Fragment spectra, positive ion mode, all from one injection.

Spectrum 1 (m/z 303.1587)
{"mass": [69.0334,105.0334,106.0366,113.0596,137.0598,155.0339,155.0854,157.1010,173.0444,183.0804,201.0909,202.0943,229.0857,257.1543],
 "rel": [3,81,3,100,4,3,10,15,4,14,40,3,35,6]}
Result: Ion formula C18H23O4+; adduct and structure open. Estimated probability 1.00. Retention 342 s.
Peak formulas, by exact mass: 105.0334 C7H5O+ loss of C11H18O3; 113.0596 C6H9O2+ loss of C12H14O2; 137.0598 C8H9O2+ loss of C10H14O2; 155.0854 C12H11+ loss of C6H12O4; 157.1010 C12H13+ loss of C6H10O4; 183.0804 C13H11O+ loss of C5H12O3; 201.0909 C13H13O2+ loss of C5H10O2; 229.0857 C14H13O3+ loss of C4H10O; 257.1543 C17H21O2+ loss of CH2O2

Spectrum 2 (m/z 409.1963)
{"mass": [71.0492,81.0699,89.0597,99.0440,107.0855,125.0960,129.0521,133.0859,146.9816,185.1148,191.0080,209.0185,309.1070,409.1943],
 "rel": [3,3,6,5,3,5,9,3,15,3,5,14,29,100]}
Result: Ion C16H35NaO8P+, likely [M+Na]+ of C16H35O8P; structure open. Class: Organic phosphoric acids and derivatives. Estimated probability 0.93. Retention 301 s.
Structure candidates for C16H35O8P [M+Na]+, most likely first: 0.14 CCCCOCCOP(=O)(OCCOCCO)OCCOCCCC (in silico); 0.03 bis[2-(2-butoxyethoxy)ethyl] hydrogen phosphate, CCCCOCCOCCOP(=O)(O)OCCOCCOCCCC; 0.83 other
Peak formulas, by exact mass: 71.0492 C4H7O+; 81.0699 C6H9+; 89.0597 C4H9O2+; 99.0440 C5H7O2+; 107.0855 C8H11+; 125.0960 C8H13O+; 129.0521 C4H10NaO3+; 133.0859 C6H13O3+; 146.9816 C2H5NaO4P+; 185.1148 C8H18NaO3+; 191.0080 C4H9NaO5P+; 209.0185 C4H11NaO6P+; 309.1070 C10H23NaO7P+ loss of C6H12O; 409.1943 precursor

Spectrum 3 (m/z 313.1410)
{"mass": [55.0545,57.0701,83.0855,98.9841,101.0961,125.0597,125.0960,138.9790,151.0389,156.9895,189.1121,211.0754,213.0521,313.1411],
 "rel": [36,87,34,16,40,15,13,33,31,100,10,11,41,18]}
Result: C12H26O7P+ fits the precursor and fragments; [M+H]+ of C12H25O7P. Structure not assigned. Retention 246 s.
Peak formulas, by exact mass: 55.0545 C4H7+; 57.0701 C4H9+; 83.0855 C6H11+; 98.9841 H4O4P+; 101.0961 C6H13O+; 125.0597 C7H9O2+ loss of C5H17O5P; 125.0960 C8H13O+ loss of C4H13O6P; 138.9790 C2H4O5P+ loss of C10H22O2; 151.0389 C8H7O3+ loss of C4H19O4P; 156.9895 C2H6O6P+ loss of C10H20O; 189.1121 C9H17O4+ loss of C3H9O3P; 213.0521 C6H14O6P+ loss of C6H12O; 313.1411 precursor

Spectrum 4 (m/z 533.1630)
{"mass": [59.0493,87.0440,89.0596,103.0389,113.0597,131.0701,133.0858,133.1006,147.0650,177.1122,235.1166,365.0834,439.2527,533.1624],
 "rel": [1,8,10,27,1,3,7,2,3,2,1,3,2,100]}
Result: Ion C24H30NaO12+, likely [M+Na]+ of C24H30O12; structure open. Class: Tannins. Estimated probability 0.99. Retention 200 s.
Peak formulas, by exact mass: 59.0493 C3H7O+; 87.0440 C4H7O2+; 89.0596 C4H9O2+; 103.0389 C4H7O3+; 113.0597 C6H9O2+; 131.0701 C6H11O3+; 133.0858 C6H13O3+; 133.1006 C10H13+; 147.0650 C6H11O4+; 177.1122 C8H17O4+; 235.1166 C10H19O6+; 365.0834 C15H18NaO9+ loss of C9H12O3; 533.1624 precursor

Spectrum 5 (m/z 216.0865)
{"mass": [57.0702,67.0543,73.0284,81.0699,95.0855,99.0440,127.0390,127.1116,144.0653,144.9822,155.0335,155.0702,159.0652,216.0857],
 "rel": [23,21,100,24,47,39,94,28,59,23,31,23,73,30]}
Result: Ion formula C9H14NO5+; adduct and structure open. Estimated probability 0.90. Retention 11 s.
Peak formulas, by exact mass: 57.0702 C4H9+ loss of C5H5NO5; 67.0543 C5H7+ loss of C4H7NO5; 73.0284 C3H5O2+ loss of C6H9NO3; 81.0699 C6H9+ loss of C3H5NO5; 95.0855 C7H11+ loss of C2H3NO5; 99.0440 C5H7O2+ loss of C4H7NO3; 127.0390 C6H7O3+ loss of C3H7NO2; 155.0335 C7H7O4+ loss of C2H7NO; 155.0702 C8H11O3+ loss of CH3NO2; 159.0652 C7H11O4+ loss of C2H3NO; 216.0857 precursor

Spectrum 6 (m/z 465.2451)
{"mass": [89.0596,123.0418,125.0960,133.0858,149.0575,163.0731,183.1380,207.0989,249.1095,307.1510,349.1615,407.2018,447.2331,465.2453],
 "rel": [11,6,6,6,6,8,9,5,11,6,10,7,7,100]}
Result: Ion C23H38NaO8+, likely [M+Na]+ of C23H38O8; structure open. Estimated probability 0.94. Retention 264 s.
Peak formulas, by exact mass: 89.0596 C4H9O2+; 123.0418 C5H8NaO2+; 125.0960 C8H13O+; 133.0858 C6H13O3+; 149.0575 C7H10NaO2+; 163.0731 C8H12NaO2+; 183.1380 C11H19O2+; 207.0989 C10H16NaO3+; 249.1095 C12H18NaO4+; 307.1510 C15H24NaO5+ loss of C8H14O3; 349.1615 C17H26NaO6+ loss of C6H12O2; 465.2453 precursor

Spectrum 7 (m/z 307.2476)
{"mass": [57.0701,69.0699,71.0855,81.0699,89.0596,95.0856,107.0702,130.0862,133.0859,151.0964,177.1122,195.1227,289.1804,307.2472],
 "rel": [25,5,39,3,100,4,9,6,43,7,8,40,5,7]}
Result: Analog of 3,6,9,12-Tetraoxatetracosan-1-ol (CCCCCCCCCCCCOCCOCCOCCOCCO); mass difference -56.0626, -C4H8. (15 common, 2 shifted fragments) Likely C16H34O5, observed as [M+H]+. The formula is firmer than the structure. Retention 339 s.
Peak formulas, by exact mass: 57.0701 C4H9+; 69.0699 C5H9+; 71.0855 C5H11+; 89.0596 C4H9O2+; 107.0702 C4H11O3+; 133.0859 C6H13O3+ loss of C10H22O2; 151.0964 C6H15O4+ loss of C10H20O; 177.1122 C8H17O4+ loss of C8H18O; 195.1227 C8H19O5+ loss of C8H16; 307.2472 precursor

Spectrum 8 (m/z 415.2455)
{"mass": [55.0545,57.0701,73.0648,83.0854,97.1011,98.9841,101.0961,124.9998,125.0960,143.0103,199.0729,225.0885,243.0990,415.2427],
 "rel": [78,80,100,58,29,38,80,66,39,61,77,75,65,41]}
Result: Ion formula C18H40O8P+; adduct and structure open. Estimated probability 0.93. Retention 318 s.
Peak formulas, by exact mass: 55.0545 C4H7+; 57.0701 C4H9+; 73.0648 C4H9O+; 83.0854 C6H11+; 97.1011 C7H13+; 98.9841 H4O4P+; 101.0961 C6H13O+; 124.9998 C2H6O4P+; 125.0960 C8H13O+; 143.0103 C2H8O5P+; 199.0729 C6H16O5P+; 225.0885 C8H18O5P+ loss of C10H22O3; 243.0990 C8H20O6P+ loss of C10H20O2; 415.2427 precursor

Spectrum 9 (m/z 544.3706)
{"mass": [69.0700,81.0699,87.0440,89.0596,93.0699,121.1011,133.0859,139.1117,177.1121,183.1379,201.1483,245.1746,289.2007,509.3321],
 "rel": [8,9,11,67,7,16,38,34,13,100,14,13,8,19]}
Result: Ion C25H54NO11+, likely [M+NH4]+ of C25H50O11; structure open. Estimated probability 0.98. Retention 267 s.
Peak formulas, by exact mass: 69.0700 C5H9+; 81.0699 C6H9+; 87.0440 C4H7O2+; 89.0596 C4H9O2+; 93.0699 C7H9+; 121.1011 C9H13+; 133.0859 C6H13O3+; 139.1117 C9H15O+; 177.1121 C8H17O4+; 183.1379 C11H19O2+; 201.1483 C11H21O3+; 245.1746 C13H25O4+; 289.2007 C15H29O5+; 509.3321 C25H49O10+ loss of H2O + NH3

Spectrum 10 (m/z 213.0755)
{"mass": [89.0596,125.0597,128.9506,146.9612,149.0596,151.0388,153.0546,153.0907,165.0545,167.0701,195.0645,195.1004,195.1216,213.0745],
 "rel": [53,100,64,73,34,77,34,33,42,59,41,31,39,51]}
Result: Ion C10H13O5+, likely [M+H]+ of C10H12O5; structure open. Estimated probability 0.98. Retention 36 s.
Peak formulas, by exact mass: 89.0596 C4H9O2+ loss of C6H4O3; 125.0597 C7H9O2+ loss of C3H4O3; 149.0596 C9H9O2+ loss of CH2O2 + H2O; 151.0388 C8H7O3+ loss of C2H6O2; 153.0546 C8H9O3+ loss of C2H4O2; 165.0545 C9H9O3+ loss of CH4O2; 167.0701 C9H11O3+ loss of CH2O2; 195.0645 C10H11O4+ loss of H2O; 213.0745 precursor

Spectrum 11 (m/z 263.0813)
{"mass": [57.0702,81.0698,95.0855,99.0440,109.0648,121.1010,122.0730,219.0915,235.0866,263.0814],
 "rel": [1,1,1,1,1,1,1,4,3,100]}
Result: Ion C16H11N2O2+, likely [M+H]+ of C16H10N2O2; structure open. Estimated probability 0.96. Retention 319 s.
Peak formulas, by exact mass: 219.0915 C15H11N2+ loss of CO2; 235.0866 C15H11N2O+ loss of CO; 263.0814 precursor

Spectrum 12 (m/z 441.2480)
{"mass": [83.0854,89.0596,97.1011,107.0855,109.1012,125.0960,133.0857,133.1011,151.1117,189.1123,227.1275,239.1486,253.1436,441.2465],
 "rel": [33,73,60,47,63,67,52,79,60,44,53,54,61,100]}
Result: Tentative composition C23H37O8+. Possibly formed in the source. Estimated probability 0.68. Retention 316 s.
Peak formulas, by exact mass: 83.0854 C6H11+; 89.0596 C4H9O2+; 97.1011 C7H13+; 107.0855 C8H11+; 109.1012 C8H13+; 125.0960 C8H13O+; 133.0857 C6H13O3+; 133.1011 C10H13+; 151.1117 C10H15O+; 189.1123 C9H17O4+; 227.1275 C12H19O4+; 239.1486 C10H23O6+; 253.1436 C14H21O4+ loss of C9H16O4; 441.2465 precursor

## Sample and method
Source given for the study: built environment
Instrument: Q Exactive
Sample: extract: 50% ethanol; setting: teaching building; surface location: floor_addIfOfficeOrLab; method: C18 positive ESI Q Exactive Plus; material: metal surface swab
Project: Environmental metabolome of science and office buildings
